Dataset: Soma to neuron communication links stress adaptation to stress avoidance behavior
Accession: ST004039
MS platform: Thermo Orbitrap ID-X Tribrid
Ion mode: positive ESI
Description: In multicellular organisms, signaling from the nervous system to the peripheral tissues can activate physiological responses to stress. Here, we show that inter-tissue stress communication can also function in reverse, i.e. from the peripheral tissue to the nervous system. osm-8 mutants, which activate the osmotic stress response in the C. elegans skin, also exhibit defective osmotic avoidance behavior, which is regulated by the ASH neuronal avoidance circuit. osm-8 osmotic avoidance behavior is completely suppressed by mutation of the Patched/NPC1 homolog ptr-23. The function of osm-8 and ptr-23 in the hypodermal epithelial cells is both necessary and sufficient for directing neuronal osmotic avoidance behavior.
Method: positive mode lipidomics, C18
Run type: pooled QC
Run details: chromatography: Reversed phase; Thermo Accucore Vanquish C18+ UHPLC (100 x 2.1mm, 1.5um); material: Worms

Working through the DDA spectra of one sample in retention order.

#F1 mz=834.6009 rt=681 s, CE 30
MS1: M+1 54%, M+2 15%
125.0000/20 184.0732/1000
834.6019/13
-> C48H85NO8P+; most likely C48H84NO8P as [M+H]+. No structure assigned. Class: Glycerophospholipids. Confidence 0.99.
Peaks: 834.6019: C48H85NO8P+ precursor; 184.0732: C5H15NO4P+

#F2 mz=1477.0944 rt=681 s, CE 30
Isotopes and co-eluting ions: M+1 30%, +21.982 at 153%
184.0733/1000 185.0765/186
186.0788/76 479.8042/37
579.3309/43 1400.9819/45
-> No annotation.

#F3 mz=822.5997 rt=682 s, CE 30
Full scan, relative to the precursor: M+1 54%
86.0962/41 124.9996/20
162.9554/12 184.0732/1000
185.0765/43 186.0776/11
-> The ion is C47H85NO8P+. Class: Glycerophospholipids. Confidence 0.99.
Peaks: 184.0732: C5H15NO4P+; 86.0962: C5H12N+

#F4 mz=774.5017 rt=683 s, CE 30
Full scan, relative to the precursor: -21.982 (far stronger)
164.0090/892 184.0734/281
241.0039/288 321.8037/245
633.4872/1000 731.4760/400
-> The ion is C42H74NNaO8P+. Class: Glycerophospholipids. Another ion of the same compound would help confirm this. Confidence 0.93.
Peaks: 633.4872: C38H68NO4P+•; 164.0090: C2H8NNaO4P+

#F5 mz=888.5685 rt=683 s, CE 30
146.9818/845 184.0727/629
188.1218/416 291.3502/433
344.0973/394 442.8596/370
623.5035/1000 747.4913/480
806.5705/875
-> No annotation.
